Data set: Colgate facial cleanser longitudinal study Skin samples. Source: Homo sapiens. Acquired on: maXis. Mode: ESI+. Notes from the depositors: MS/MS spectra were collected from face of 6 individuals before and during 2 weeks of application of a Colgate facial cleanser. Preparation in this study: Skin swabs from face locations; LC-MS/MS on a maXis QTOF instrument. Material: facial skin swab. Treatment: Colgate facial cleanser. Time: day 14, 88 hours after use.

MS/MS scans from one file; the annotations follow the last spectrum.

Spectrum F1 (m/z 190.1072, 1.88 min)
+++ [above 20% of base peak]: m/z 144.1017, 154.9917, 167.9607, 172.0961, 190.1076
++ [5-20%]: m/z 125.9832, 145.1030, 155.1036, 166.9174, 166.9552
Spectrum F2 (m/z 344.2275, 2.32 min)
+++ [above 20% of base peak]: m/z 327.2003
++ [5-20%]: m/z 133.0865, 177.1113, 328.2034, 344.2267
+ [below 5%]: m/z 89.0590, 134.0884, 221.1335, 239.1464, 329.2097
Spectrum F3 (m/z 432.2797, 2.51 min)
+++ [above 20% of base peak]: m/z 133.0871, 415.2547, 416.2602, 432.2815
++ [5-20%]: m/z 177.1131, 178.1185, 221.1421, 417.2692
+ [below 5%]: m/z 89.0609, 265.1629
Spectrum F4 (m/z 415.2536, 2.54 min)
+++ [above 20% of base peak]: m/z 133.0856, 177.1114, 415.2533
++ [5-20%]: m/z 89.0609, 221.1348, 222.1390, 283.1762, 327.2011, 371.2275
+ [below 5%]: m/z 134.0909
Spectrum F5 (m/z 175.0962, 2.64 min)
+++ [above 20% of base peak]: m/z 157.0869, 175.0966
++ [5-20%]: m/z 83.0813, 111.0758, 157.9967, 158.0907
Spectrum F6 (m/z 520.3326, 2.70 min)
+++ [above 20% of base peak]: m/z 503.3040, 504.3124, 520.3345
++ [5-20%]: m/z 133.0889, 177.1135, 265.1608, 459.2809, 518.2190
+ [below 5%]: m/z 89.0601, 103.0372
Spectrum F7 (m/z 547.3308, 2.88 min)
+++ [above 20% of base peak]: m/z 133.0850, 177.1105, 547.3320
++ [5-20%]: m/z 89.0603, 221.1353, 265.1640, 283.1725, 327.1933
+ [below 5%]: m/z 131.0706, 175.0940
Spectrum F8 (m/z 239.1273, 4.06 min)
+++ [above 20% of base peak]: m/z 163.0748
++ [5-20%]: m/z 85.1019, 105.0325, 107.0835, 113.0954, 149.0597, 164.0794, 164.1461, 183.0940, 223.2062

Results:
F1 (190.1072): Ion formula C8H16NO4+; adduct and structure open.
Peak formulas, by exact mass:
  190.1076: C8H16NO4+ (precursor)
  172.0961: C8H14NO3+ (loss of H2O)
  144.1017: C7H14NO2+ (loss of CH2O2)
F2 (344.2275): Best structure, with high confidence: heptaethylene glycol, OCCOCCOCCOCCOCCOCCOCCO (C14H30O8, [M+NH4]+).
Peak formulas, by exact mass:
  344.2267: C14H34NO8+ (precursor)
  327.2003: C14H31O8+ (loss of NH3)
  177.1113: C8H17O4+ (*CCOCCOCCOCCO)
  133.0865: C6H13O3+ (*CCOCCOCCO)
Possible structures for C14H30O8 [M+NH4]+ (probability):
  0.97 heptaethylene glycol, OCCOCCOCCOCCOCCOCCOCCO
  0.03 none of these
F3 (432.2797): Ion formula C18H42NO10+; adduct and structure open.
Peak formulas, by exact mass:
  432.2815: C18H42NO10+ (precursor)
  415.2547: C18H39O10+ (loss of NH3)
  177.1131: C8H17O4+
  89.0609: C4H9O2+
F4 (415.2536): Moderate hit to Nonaethylene glycol, OCCOCCOCCOCCOCCOCCOCCOCCOCCO; C18H38O10 as [M+H]+. The formula is firmer than the structure. Possibly an in-source product of F3.
Peak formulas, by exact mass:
  415.2533: C18H39O10+ (precursor)
  371.2275: C16H35O9+ (loss of C2H4O)
  327.2011: C14H31O8+ (loss of C4H8O2)
  283.1762: C12H27O7+
  177.1114: C8H17O4+
  133.0856: C6H13O3+
F5 (175.0962): Ion formula C8H15O4+; adduct and structure open. May be an in-source fragment.
Peak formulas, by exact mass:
  175.0966: C8H15O4+ (precursor)
  157.0869: C8H13O3+ (loss of H2O)
F6 (520.3326): Ion formula C22H50NO12+; adduct and structure open. Class: Organooxygen compounds.
Peak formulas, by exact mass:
  520.3345: C22H50NO12+ (precursor)
  503.3040: C22H47O12+ (loss of NH3)
  459.2809: C20H43O11+ (loss of C2H7NO)
  89.0601: C4H9O2+
F7 (547.3308): Ion formula C24H51O13+; adduct and structure open.
Peak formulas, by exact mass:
  547.3320: C24H51O13+ (precursor)
  283.1725: C12H27O7+
  265.1640: C12H25O6+
  177.1105: C8H17O4+
  133.0850: C6H13O3+
  131.0706: C6H11O3+
  89.0603: C4H9O2+
F8 (239.1273): Likely formula C13H18O4 ([M+H]+, ion C13H19O4+).
Peak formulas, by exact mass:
  163.0748: C10H11O2+ (loss of C3H8O2)
  149.0597: C9H9O2+ (loss of C4H10O2)
  113.0954: C7H13O+
  105.0325: C7H5O+
  85.1019: C6H13+
Possible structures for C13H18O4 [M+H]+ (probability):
  0.30 1-(2-hydroxypropoxy)propan-2-yl benzoate, CC(O)COCC(C)OC(=O)c1ccccc1
  0.12 3-(3-hydroxypropoxy)propyl benzoate, O=C(OCCCOCCCO)c1ccccc1
  0.06 2-(2-hydroxypropoxy)propyl benzoate, CC(O)COC(C)COC(=O)c1ccccc1
  0.06 1-(1-hydroxypropan-2-yloxy)propan-2-yl benzoate, CC(CO)OCC(C)OC(=O)c1ccccc1
  0.03 2-(1-hydroxypropan-2-yloxy)propyl benzoate, CC(CO)OC(C)COC(=O)c1ccccc1
  0.43 none of these
